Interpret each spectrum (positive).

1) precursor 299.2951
81.0694[7070] (C6H9+) / 83.0851[4844] (C6H11+) / 85.1010[1174] (C6H13+) / 95.0851[10000] (C7H11+) / 97.1005[5254] (C7H13+) / 109.1006[7212] (C8H13+) / 111.1173[3943] (C8H15+) / 123.1174[4907] (C9H15+) / 137.1324[2725] (C10H17+) / 281.2838[1768] (C19H37O+ (loss of H2O))
Annotation: Composition C19H39O2+; not identified further. (p = 1.00). Observed at 415 s.

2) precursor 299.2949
81.0695[5771] (C6H9+) / 83.0853[3420] (C6H11+) / 85.1016[1410] (C6H13+) / 95.0847[10000] (C7H11+) / 97.1002[3030] / 98.1040[1426] / 109.1012[4749] (C8H13+) / 111.1163[3469] (C8H15+) / 123.1164[4507] (C9H15+) / 125.1339[1443]
Annotation: C19H39O2+; most likely C19H38O2 as [M+H]+. No structure assigned. (p = 0.91). Observed at 417 s.
Structure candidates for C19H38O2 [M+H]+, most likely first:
10-hydroxynonadecan-2-one, CCCCCCCCCC(O)CCCCCCCC(C)=O: 0.10
11-hydroxynonadecan-2-one, CCCCCCCCC(O)CCCCCCCCC(C)=O: 0.03
not listed: 0.87

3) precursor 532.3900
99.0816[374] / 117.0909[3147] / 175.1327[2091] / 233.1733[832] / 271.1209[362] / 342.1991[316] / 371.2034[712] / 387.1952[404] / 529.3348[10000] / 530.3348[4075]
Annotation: Unknown. Observed at 418 s.

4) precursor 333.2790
75.0433[2759] (C3H7O2+) / 81.0689[4514] / 93.0694[2101] (C7H9+) / 95.0485[6802] (C6H7O+) / 121.1025[2571] / 127.0751[10000] (C7H11O2+) / 199.1381[4231] / 237.1836[2822] / 301.2521[2634] (C21H33O+ (loss of CH4O)) / 333.2797[8682] (precursor)
Annotation: Composition C22H37O2+; not identified further. (p = 0.98). Observed at 423 s.
Structure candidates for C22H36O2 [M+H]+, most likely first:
Ganaxolone, CC(=O)C1CCC2C3CCC4CC(C)(O)CCC4(C)C3CCC12C: 0.47
not listed: 0.53

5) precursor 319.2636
81.0692[2966] (C6H9+) / 85.0281[10000] (C4H5O2+) / 95.0852[2549] (C7H11+) / 113.0600[3027] (C6H9O2+) / 121.1007[2374] (C9H13+) / 135.1169[2654] (C10H15+) / 137.1328[1588] (C10H17+) / 147.1184[1588] / 301.2527[3228] (C21H33O+ (loss of H2O)) / 319.2626[7417] (precursor)
Annotation: Composition C21H35O2+; not identified further. (p = 1.00). Observed at 424 s.

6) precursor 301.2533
81.0324[4819] / 81.0703[1602] (C6H9+) / 93.0700[1322] (C7H9+) / 95.0500[5181] (C6H7O+) / 109.0999[1562] / 133.1005[1295] (C10H13+) / 135.1177[1562] (C10H15+) / 175.1518[1401] / 283.2393[1682] / 301.2517[10000] (precursor)
Annotation: Composition C21H33O+; not identified further. (p = 0.98). Observed at 424 s.
Structure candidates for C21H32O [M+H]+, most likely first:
2-[(1E,8Z,11Z)-heptadeca-1,8,11-trienyl]furan, CCCCCC=CCC=CCCCCCC=Cc1ccco1: 0.19
not listed: 0.81

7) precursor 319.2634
81.0694[3018] (C6H9+) / 85.0276[10000] (C4H5O2+) / 95.0481[1449] / 95.0854[3877] (C7H11+) / 113.0600[1879] (C6H9O2+) / 121.1008[1906] (C9H13+) / 123.1175[1575] (C9H15+) / 135.1164[1526] (C10H15+) / 301.2548[2666] / 319.2635[6772] (precursor)
Annotation: Composition C21H35O2+; not identified further. (p = 1.00). Observed at 425 s.

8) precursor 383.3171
81.0698[4844] (C6H9+) / 93.0697[5234] (C7H9+) / 95.0846[9321] (C7H11+) / 107.0868[3777] / 109.1006[7368] (C8H13+) / 121.1003[10000] (C9H13+) / 135.1172[6851] (C10H15+) / 149.1326[3855] (C11H17+) / 287.2744[7554] (C21H35+ (loss of C2H8O4)) / 305.2826[8413]
Annotation: C23H43O4+; most likely C23H42O4 as [M+H]+. No structure assigned. (p = 0.93). Observed at 433 s.
Structure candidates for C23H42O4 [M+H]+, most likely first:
2,4-dihydroxyhenicosa-12,15-dienyl acetate, CCCCCC=CCC=CCCCCCCCC(O)CC(O)COC(C)=O: 0.37
not listed: 0.63

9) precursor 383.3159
81.0699[7017] (C6H9+) / 83.0852[4746] (C6H11+) / 95.0851[6147] (C7H11+) / 107.0842[4890] / 109.1011[6279] (C8H13+) / 121.1007[6812] (C9H13+) / 135.1159[5327] (C10H15+) / 149.1323[3938] (C11H17+) / 287.2730[9712] (C21H35+ (loss of C2H8O4)) / 305.2851[10000] (C21H37O+ (loss of C2H6O3))
Annotation: C23H43O4+; most likely C23H42O4 as [M+H]+. No structure assigned. (p = 0.93). Observed at 434 s.
Structure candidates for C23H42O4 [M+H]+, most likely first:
2,4-dihydroxyhenicosa-12,15-dienyl acetate, CCCCCC=CCC=CCCCCCCCC(O)CC(O)COC(C)=O: 0.37
not listed: 0.63

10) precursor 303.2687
81.0333[10000] (C5H5O+) / 81.0698[3240] (C6H9+) / 95.0851[3582] (C7H11+) / 109.1010[2460] (C8H13+) / 121.1010[2637] (C9H13+) / 123.0809[3054] (C8H11O+) / 145.1027[2335] / 149.1312[2529] / 285.2559[2413] / 303.2696[9766] (precursor)
Annotation: Composition C21H35O+; not identified further. (p = 1.00). Observed at 436 s.
Structure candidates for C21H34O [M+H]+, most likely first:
2-[(8Z,11Z)-heptadeca-8,11-dienyl]furan, CCCCCC=CCC=CCCCCCCCc1ccco1: 0.11
not listed: 0.89

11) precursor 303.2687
81.0332[8306] (C5H5O+) / 81.0693[2255] (C6H9+) / 83.0853[2224] (C6H11+) / 95.0847[2306] (C7H11+) / 119.0852[2047] (C9H11+) / 121.1008[2040] (C9H13+) / 123.0805[1892] (C8H11O+) / 133.1020[1740] (C10H13+) / 285.2572[2451] (C21H33+ (loss of H2O)) / 303.2683[10000] (precursor)
Annotation: Composition C21H35O+; not identified further. (p = 1.00). Observed at 438 s.
Structure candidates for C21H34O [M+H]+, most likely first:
2-[(8Z,11Z)-heptadeca-8,11-dienyl]furan, CCCCCC=CCC=CCCCCCCCc1ccco1: 0.11
not listed: 0.89

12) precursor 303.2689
81.0326[6714] (C5H5O+) / 81.0696[2081] (C6H9+) / 83.0851[2749] (C6H11+) / 95.0852[2502] (C7H11+) / 97.1011[2145] (C7H13+) / 121.1012[1725] (C9H13+) / 123.0794[1593] / 135.1165[1456] (C10H15+) / 285.2565[2267] / 303.2685[10000] (precursor)
Annotation: Composition C21H35O+; not identified further. (p = 1.00). Observed at 439 s.

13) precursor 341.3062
81.0699[6836] (C6H9+) / 82.0741[1837] / 83.0850[5532] (C6H11+) / 95.0848[10000] (C7H11+) / 97.1012[7368] (C7H13+) / 109.1009[3735] (C8H13+) / 111.1168[3489] (C8H15+) / 123.1167[3572] (C9H15+) / 281.2853[4856] / 341.3082[1938] (precursor)
Annotation: Composition C21H41O3+; not identified further. (p = 0.99). Observed at 451 s.

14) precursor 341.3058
81.0701[3933] (C6H9+) / 83.0850[2656] (C6H11+) / 95.0854[10000] (C7H11+) / 97.1008[1356] (C7H13+) / 109.0999[4478] / 123.1173[1124] (C9H15+) / 125.1337[1085] / 137.1335[2598] (C10H17+) / 263.2747[1085] / 339.2808[1356]
Annotation: Composition C21H41O3+; not identified further. (p = 0.99). Observed at 453 s.

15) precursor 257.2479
83.0847[1038] (C6H11+) / 85.1012[1135] (C6H13+) / 89.0601[1648] / 93.0693[684] (C7H9+) / 97.1013[989] (C7H13+) / 98.1050[696] / 103.0755[2625] (C5H11O2+) / 117.0911[1685] (C6H13O2+) / 173.1570[854] / 257.2488[10000] (precursor)
Annotation: Composition C16H33O2+; not identified further. (p = 1.00). Observed at 456 s.
Structure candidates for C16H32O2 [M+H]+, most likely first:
Methyl pentadecanoate, CCCCCCCCCCCCCCC(=O)OC: 0.44
Palmitic acid, CCCCCCCCCCCCCCCC(=O)O: 0.15
Ethyl myristate, CCCCCCCCCCCCCC(=O)OCC: 0.05
not listed: 0.36

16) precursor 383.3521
81.0704[2910] (C6H9+) / 95.0855[2219] (C7H11+) / 97.1009[2363] (C7H13+) / 109.1007[10000] (C8H13+) / 111.1173[2190] (C8H15+) / 123.1144[1527] / 151.1511[2537] / 338.3466[2825] / 365.3449[1844] / 381.2697[1700]
Annotation: Composition C24H47O3+; not identified further. (p = 0.99). Observed at 467 s.

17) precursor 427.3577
95.0848[2593] (C7H11+) / 109.1009[1309] (C8H13+) / 119.0862[1466] (C9H11+) / 161.1353[1492] / 177.1620[1544] / 407.3663[1780] / 409.3469[10000] (C29H45O+ (loss of H2O)) / 410.3553[2722] (C29H46O+•) / 425.3700[2303] / 427.3553[2593] (precursor)
Annotation: Composition C29H47O2+; not identified further. (p = 0.98). Observed at 471 s.

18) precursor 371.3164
101.0594[1580] (C5H9O2+) / 111.0436[1412] (C6H7O2+) / 113.1317[669] / 129.0547[10000] (C6H9O3+) / 130.0606[334] / 147.0654[5459] (C6H11O4+) / 241.1773[683] / 242.1833[321] / 259.1894[783]
Annotation: Putatively Di(2-ethylhexyl) adipate (C22H42O4, [M+H]+): CCCCC(CC)COC(=O)CCCCC(=O)OCC(CC)CCCC No standard was run, so an isomer is possible. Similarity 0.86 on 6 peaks. Observed at 499 s.

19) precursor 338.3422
83.0849[495] (C6H11+) / 95.0861[319] (C7H11+) / 97.1011[730] (C7H13+) / 111.1172[503] (C8H15+) / 125.0966[324] (C8H13O+) / 149.1308[429] / 303.3030[718] / 321.3148[1837] (C22H41O+ (loss of NH3)) / 322.3186[461] / 338.3419[10000] (precursor)
Annotation: C22H44NO+; most likely C22H43NO as [M+H]+. No structure assigned. Likely class: Fatty Acyls. (p = 0.97). Observed at 501 s.

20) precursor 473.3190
173.0374[922] / 249.0683[4927] (C13H14O3P+) / 305.1311[4927] (C17H22O3P+) / 306.1369[789] / 361.1933[10000] (C21H30O3P+) / 362.1959[1843] / 417.2540[5845] (C25H38O3P+ (loss of C4H8)) / 418.2584[1729] / 471.3311[687] / 473.3191[8926] (precursor)
Annotation: C29H46O3P+; most likely C29H45O3P as [M+H]+. No structure assigned. (p = 0.92). Observed at 502 s.
Structure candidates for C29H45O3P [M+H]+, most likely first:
CC(C)(C)c1ccc(OP(C)(=O)Oc2ccc(C(C)(C)C)cc2C(C)(C)C)c(C(C)(C)C)c1: 0.25
bis(2,4-ditert-butylphenyl) methyl phosphite, COP(Oc1ccc(C(C)(C)C)cc1C(C)(C)C)Oc1ccc(C(C)(C)C)cc1C(C)(C)C: 0.14
Cc1cc(C(C)(C)C)c(OP(O)Oc2ccc(C(C)(C)C)cc2C(C)(C)C)c(C(C)(C)C)c1: 0.11
not listed: 0.50

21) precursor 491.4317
89.0590[5747] / 133.0853[3535] / 177.1125[2742] / 221.1393[944] / 239.1490[6489] (C10H23O6+) / 240.1564[1534] / 311.2943[4414] / 341.3419[2000] (C22H45O2+) / 489.3226[981] / 491.4305[10000] (precursor)
Annotation: C28H59O6+; most likely C28H58O6 as [M+H]+. No structure assigned. (p = 0.94). Observed at 508 s.
Structure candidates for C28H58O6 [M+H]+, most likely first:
2-[2-[2-[2-(2-octadecoxyethoxy)ethoxy]ethoxy]ethoxy]ethanol, CCCCCCCCCCCCCCCCCCOCCOCCOCCOCCOCCO: 0.46
not listed: 0.54

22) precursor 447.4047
89.0598[5366] / 107.0718[692] / 133.0863[3225] / 177.1109[1417] / 195.1227[6104] (C8H19O5+) / 311.2966[2222] / 312.3003[567] / 341.3428[629] (C22H45O2+) / 445.2385[726] / 447.4055[10000] (precursor)
Annotation: C26H55O5+; most likely C26H54O5 as [M+H]+. No structure assigned. (p = 0.93). Observed at 511 s.
Structure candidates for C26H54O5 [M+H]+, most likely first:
2-[2-[2-(2-octadecoxyethoxy)ethoxy]ethoxy]ethanol, CCCCCCCCCCCCCCCCCCOCCOCCOCCOCCO: 0.49
not listed: 0.51

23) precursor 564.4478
87.0434[370] / 115.0759[434] (C6H11O2+) / 131.0698[762] (C6H11O3+) / 227.2002[461] (C14H27O2+) / 282.2783[615] (C18H36NO+) / 309.3313[399] / 311.2948[10000] (C20H39O2+) / 312.3006[2098] / 561.3180[657] / 564.4473[1909] (precursor)
Annotation: C30H62NO8+; most likely C30H58O8 as [M+NH4]+. No structure assigned. (p = 0.94). Observed at 515 s.
Structure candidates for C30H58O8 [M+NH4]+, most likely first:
CCCCCCCCCCCCCCCCCC(=O)OCCOCCOCCOCCOCC(=O)OCC (in silico): 0.14
CCCCCCCCCCCCCCCCCC(=O)OCCOCCOCCOCCOCCC(=O)OC: 0.07
not listed: 0.79

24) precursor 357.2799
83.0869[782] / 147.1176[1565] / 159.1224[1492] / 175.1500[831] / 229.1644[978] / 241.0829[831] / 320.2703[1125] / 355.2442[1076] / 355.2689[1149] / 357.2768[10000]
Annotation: Not annotated. Observed at 523 s.

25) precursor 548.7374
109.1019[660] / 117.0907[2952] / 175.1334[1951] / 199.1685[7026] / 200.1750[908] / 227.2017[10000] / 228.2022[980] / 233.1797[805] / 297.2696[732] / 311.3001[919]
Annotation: Unknown. Observed at 524 s.

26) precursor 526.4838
87.0429[1030] / 95.0850[952] (C7H11+) / 123.1154[889] / 236.2374[10000] (C16H30N+) / 237.2412[1404] / 255.2478[1139] / 490.4668[1997] / 491.4609[1092] / 508.4728[5166] (C32H62NO3+ (loss of H2O)) / 509.4781[1311]
Annotation: Composition C32H64NO4+; not identified further. (p = 0.98). Observed at 536 s.

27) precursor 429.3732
81.0689[859] / 149.0961[1547] (C10H13O+) / 165.0907[6094] (C10H13O2+) / 167.0743[1125] / 205.1234[891] (C13H17O2+) / 219.1313[765] / 248.1809[781] / 427.2955[1547] / 427.3741[703] / 429.3724[10000] (precursor)
Annotation: Composition C29H49O2+; not identified further. (p = 0.95). Observed at 544 s.

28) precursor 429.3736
149.0981[828] / 163.1107[623] / 165.0908[6128] (C10H13O2+) / 166.0928[436] / 177.0919[814] (C11H13O2+) / 205.1233[814] (C13H17O2+) / 215.1469[414] / 219.1409[841] / 427.3026[534] / 429.3751[10000] (precursor)
Annotation: Composition C29H49O2+; not identified further. (p = 0.98). Observed at 545 s.

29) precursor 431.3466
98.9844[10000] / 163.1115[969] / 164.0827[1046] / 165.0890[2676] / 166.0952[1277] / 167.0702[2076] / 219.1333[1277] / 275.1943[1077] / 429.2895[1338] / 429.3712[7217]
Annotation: No annotation. Observed at 557 s.

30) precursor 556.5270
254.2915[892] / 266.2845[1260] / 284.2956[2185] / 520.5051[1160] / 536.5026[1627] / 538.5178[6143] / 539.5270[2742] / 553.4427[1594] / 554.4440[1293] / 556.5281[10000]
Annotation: No confident match or formula. Observed at 565 s.

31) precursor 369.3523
83.0867[685] / 119.0870[657] / 123.1177[580] (C9H15+) / 135.1171[2010] (C10H15+) / 147.1176[2236] (C11H15+) / 159.1179[629] (C12H15+) / 161.1322[1790] (C12H17+) / 201.1630[795] (C15H21+) / 215.1787[1049] (C16H23+) / 369.3503[10000] (precursor)
Annotation: Composition C27H45+; not identified further. (p = 1.00). Observed at 577 s.

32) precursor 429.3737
136.0891[405] / 165.0910[4436] (C10H13O2+) / 177.0920[1142] (C11H13O2+) / 191.1069[923] (C12H15O2+) / 205.1214[907] (C13H17O2+) / 219.1380[737] (C14H19O2+) / 233.1585[793] / 289.2167[696] (C19H29O2+) / 427.3050[2300] / 429.3740[10000] (precursor)
Annotation: Composition C29H49O2+; not identified further. (p = 0.96). Observed at 580 s.

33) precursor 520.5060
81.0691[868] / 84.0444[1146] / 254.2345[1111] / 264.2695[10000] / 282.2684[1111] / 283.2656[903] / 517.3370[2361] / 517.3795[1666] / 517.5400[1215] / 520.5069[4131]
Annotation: Not annotated. Observed at 591 s.

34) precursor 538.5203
252.2666[1460] / 264.2694[10000] (C18H34N+) / 265.2704[1840] / 282.2786[3621] (C18H36NO+) / 283.2909[575] / 502.5017[540] / 520.4460[1046] / 520.5080[5986] (C34H66NO2+ (loss of H2O)) / 521.5103[2103] / 522.5187[966]
Annotation: ceramide; Cer 18:1;O2/16:0; C34H67NO3; [M+H]+. Observed at 593 s.

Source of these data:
Source: Homo sapiens
Acquired on: maXis
Study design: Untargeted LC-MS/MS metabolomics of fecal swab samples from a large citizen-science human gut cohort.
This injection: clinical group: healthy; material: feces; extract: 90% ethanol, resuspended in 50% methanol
Dataset: AmericanGut3K dataset
Tags: Fecal
